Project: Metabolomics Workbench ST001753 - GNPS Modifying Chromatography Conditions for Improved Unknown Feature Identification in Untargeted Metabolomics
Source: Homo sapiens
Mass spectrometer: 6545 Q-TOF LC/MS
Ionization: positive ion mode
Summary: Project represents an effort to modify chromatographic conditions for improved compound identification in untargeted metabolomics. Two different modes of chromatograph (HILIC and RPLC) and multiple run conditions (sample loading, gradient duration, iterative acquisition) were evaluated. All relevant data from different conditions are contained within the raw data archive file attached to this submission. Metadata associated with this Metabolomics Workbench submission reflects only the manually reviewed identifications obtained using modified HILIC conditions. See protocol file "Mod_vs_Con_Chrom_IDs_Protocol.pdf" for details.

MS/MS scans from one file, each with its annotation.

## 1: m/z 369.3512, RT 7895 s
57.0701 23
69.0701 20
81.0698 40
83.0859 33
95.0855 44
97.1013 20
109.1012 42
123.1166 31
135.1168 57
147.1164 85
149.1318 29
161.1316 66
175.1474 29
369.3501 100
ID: Composition C27H45+; not identified further. Class: Steroids and steroid derivatives.
Peak formulas, by exact mass: 57.0701: C4H9+ | 69.0701: C5H9+ | 81.0698: C6H9+ | 83.0859: C6H11+ | 95.0855: C7H11+ | 97.1013: C7H13+ | 109.1012: C8H13+ | 123.1166: C9H15+ | 135.1168: C10H15+ | 147.1164: C11H15+ | 149.1318: C11H17+ | 161.1316: C12H17+ | 175.1474: C13H19+ loss of C14H26 | 369.3501: C27H45+ (precursor)

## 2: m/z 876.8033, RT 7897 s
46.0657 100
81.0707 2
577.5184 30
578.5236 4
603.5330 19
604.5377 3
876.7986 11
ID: Composition C55H106NO6+; not identified further. Class: Glycerolipids.
Peak formulas, by exact mass: 577.5184: C37H69O4+ | 603.5330: C39H71O4+ | 876.7986: C55H106NO6+ (precursor)

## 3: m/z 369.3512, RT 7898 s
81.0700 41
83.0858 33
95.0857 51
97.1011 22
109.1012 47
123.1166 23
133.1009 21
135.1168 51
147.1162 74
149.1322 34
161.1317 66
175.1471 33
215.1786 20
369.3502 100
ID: Composition C27H45+; not identified further. Class: Steroids and steroid derivatives.
Peak formulas, by exact mass: 81.0700: C6H9+ | 83.0858: C6H11+ | 95.0857: C7H11+ | 97.1011: C7H13+ | 109.1012: C8H13+ | 123.1166: C9H15+ | 133.1009: C10H13+ | 135.1168: C10H15+ | 147.1162: C11H15+ | 149.1322: C11H17+ | 161.1317: C12H17+ | 175.1471: C13H19+ loss of C14H26 | 215.1786: C16H23+ loss of C11H22 | 369.3502: C27H45+ (precursor)

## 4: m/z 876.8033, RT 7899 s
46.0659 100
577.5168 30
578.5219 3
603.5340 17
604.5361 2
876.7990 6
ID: Composition C55H106NO6+; not identified further. Class: Glycerolipids.
Peak formulas, by exact mass: 577.5168: C37H69O4+ | 603.5340: C39H71O4+ | 876.7990: C55H106NO6+ (precursor)

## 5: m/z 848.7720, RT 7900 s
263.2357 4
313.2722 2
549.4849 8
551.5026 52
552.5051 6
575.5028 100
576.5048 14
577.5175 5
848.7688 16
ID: [M+NH4]+ of TG 50:2, C53H98O6 (rule-based lipid annotation). Sum composition; the individual chains are not resolved.
Peak formulas, by exact mass: 263.2357: C18H31O+ | 549.4849: C35H65O4+ | 551.5026: C35H67O4+ | 575.5028: C37H67O4+ | 577.5175: C37H69O4+ | 848.7688: C53H102NO6+ (precursor)

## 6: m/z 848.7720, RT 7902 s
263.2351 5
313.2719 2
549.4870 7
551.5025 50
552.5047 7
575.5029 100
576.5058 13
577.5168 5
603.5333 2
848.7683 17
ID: triacylglycerol; TG 50:2; C53H98O6; [M+NH4]+.
Peak formulas, by exact mass: 263.2351: C18H31O+ | 549.4870: C35H65O4+ | 551.5025: C35H67O4+ | 575.5029: C37H67O4+ | 577.5168: C37H69O4+ | 848.7683: C53H102NO6+ (precursor)

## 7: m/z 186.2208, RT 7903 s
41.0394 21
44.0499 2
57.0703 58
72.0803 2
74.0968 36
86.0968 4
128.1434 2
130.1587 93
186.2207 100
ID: [M+H]+ of Tributylamine (C12H27N); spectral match. CCCCN(CCCC)CCCC.
Peak formulas, by exact mass: 57.0703: C4H9+ (piece *CCCC) | 72.0803: C4H10N+ loss of C8H18 | 74.0968: C4H12N+ loss of C8H16 | 86.0968: C5H12N+ loss of C7H16 | 128.1434: C8H18N+ (piece *N(CCCC)CCCC) | 130.1587: C8H20N+ (piece *N(CCCC)CCCC) | 186.2207: C12H28N+ (precursor)

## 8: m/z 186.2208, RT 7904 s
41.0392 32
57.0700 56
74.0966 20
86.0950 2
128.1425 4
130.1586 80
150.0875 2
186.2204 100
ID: Neutral formula C12H27N ([M+H]+); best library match Tributylamine, SMILES CCCCN(CCCC)CCCC.
Peak formulas, by exact mass: 57.0700: C4H9+ (piece *CCCC) | 74.0966: C4H12N+ loss of C8H16 | 86.0950: C5H12N+ loss of C7H16 | 128.1425: C8H18N+ (piece *N(CCCC)CCCC) | 130.1586: C8H20N+ (piece *N(CCCC)CCCC) | 186.2204: C12H28N+ (precursor)

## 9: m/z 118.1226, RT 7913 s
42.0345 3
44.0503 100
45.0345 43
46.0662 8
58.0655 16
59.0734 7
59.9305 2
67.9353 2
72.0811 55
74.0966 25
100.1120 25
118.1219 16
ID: [M+H]+, C6H15NO, CCN(CC)CCO, N,N-Diethylethanolamine [level 2]. (Organonitrogen compounds).
Peak formulas, by exact mass: 44.0503: C2H6N+ loss of C4H10O | 45.0345: C2H5O+ loss of C4H11N | 46.0662: C2H8N+ loss of C4H8O | 58.0655: C3H8N+ loss of C3H8O | 72.0811: C4H10N+ loss of C2H6O | 74.0966: C4H12N+ loss of C2H4O | 100.1120: C6H14N+ loss of H2O | 118.1219: C6H16NO+ (precursor)

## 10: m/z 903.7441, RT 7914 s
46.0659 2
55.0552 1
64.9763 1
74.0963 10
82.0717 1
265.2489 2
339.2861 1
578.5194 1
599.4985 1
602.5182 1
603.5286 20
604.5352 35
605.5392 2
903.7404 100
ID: Unassigned.

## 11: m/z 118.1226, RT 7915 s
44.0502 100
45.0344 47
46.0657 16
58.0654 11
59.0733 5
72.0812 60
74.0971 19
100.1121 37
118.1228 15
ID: C6H15NO, seen as [M+H]+. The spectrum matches N,N-Diethylethanolamine, CCN(CC)CCO (MSI level 2). Belongs to Organic nitrogen compounds > Organonitrogen compounds.
Peak formulas, by exact mass: 44.0502: C2H6N+ loss of C4H10O | 45.0344: C2H5O+ loss of C4H11N | 46.0657: C2H8N+ loss of C4H8O | 58.0654: C3H8N+ loss of C3H8O | 72.0812: C4H10N+ loss of C2H6O | 74.0971: C4H12N+ loss of C2H4O | 100.1121: C6H14N+ loss of H2O | 118.1228: C6H16NO+ (precursor)

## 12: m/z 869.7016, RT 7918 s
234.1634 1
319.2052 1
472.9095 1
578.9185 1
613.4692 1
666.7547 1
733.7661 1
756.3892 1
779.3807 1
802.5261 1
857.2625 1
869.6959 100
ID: Unknown.

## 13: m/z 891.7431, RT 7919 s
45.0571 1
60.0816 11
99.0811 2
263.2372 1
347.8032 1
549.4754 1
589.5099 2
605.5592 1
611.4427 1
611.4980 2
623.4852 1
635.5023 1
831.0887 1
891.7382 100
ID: Unknown.

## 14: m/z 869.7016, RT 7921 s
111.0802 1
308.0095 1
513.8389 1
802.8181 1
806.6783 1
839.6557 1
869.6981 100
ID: Unknown.

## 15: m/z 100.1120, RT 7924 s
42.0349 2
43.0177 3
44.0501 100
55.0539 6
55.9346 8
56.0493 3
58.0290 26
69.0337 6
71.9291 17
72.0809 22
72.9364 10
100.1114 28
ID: Likely formula C6H13N ([M+H]+, ion C6H14N+).
Peak formulas, by exact mass: 44.0501: C2H6N+ loss of C4H8 | 55.0539: C4H7+ loss of C2H7N | 72.0809: C4H10N+ loss of C2H4 | 100.1114: C6H14N+ (precursor)
Ranked candidates for C6H13N [M+H]+: 0.13 CC1CCCCN1 | 0.06 Cyclohexylamine, NC1CCCCC1 | 0.03 2,5-dimethylpyrrolidine, CC1CCC(C)N1 | 0.78 none of these

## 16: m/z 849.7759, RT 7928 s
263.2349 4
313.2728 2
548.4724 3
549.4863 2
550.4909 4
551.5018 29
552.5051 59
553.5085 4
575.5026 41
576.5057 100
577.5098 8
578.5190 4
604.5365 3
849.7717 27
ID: No annotation.

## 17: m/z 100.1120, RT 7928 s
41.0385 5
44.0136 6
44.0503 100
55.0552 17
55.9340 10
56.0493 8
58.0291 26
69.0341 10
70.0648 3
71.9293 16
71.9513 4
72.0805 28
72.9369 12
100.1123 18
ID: Likely formula C6H13N ([M+H]+, ion C6H14N+).
Peak formulas, by exact mass: 41.0385: C3H5+ loss of C3H9N | 44.0503: C2H6N+ loss of C4H8 | 55.0552: C4H7+ loss of C2H7N | 56.0493: C3H6N+ loss of C3H8 | 72.0805: C4H10N+ loss of C2H4 | 100.1123: C6H14N+ (precursor)
Ranked candidates for C6H13N [M+H]+: 0.13 CC1CCCCN1 | 0.06 Cyclohexylamine, NC1CCCCC1 | 0.03 2,5-dimethylpyrrolidine, CC1CCC(C)N1 | 0.78 none of these

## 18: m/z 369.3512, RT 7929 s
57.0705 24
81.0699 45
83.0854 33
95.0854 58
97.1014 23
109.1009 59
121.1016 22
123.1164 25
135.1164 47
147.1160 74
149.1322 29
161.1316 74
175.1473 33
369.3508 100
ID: Composition C27H45+; not identified further. Class: Steroids and steroid derivatives.
Peak formulas, by exact mass: 57.0705: C4H9+ | 81.0699: C6H9+ | 83.0854: C6H11+ | 95.0854: C7H11+ | 97.1014: C7H13+ | 109.1009: C8H13+ | 121.1016: C9H13+ | 123.1164: C9H15+ | 135.1164: C10H15+ | 147.1160: C11H15+ | 149.1322: C11H17+ | 161.1316: C12H17+ | 175.1473: C13H19+ loss of C14H26 | 369.3508: C27H45+ (precursor)

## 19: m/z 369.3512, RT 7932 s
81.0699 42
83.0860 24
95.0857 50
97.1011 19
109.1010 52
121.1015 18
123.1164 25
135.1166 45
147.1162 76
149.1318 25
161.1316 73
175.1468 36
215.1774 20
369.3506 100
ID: Composition C27H45+; not identified further. Class: Steroids and steroid derivatives.
Peak formulas, by exact mass: 81.0699: C6H9+ | 83.0860: C6H11+ | 95.0857: C7H11+ | 97.1011: C7H13+ | 109.1010: C8H13+ | 121.1015: C9H13+ | 123.1164: C9H15+ | 135.1166: C10H15+ | 147.1162: C11H15+ | 149.1318: C11H17+ | 161.1316: C12H17+ | 175.1468: C13H19+ loss of C14H26 | 215.1774: C16H23+ loss of C11H22 | 369.3506: C27H45+ (precursor)

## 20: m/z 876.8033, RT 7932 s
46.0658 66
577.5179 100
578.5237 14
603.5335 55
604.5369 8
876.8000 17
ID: Composition C55H106NO6+; not identified further. Class: Glycerolipids.
Peak formulas, by exact mass: 577.5179: C37H69O4+ | 603.5335: C39H71O4+ | 876.8000: C55H106NO6+ (precursor)
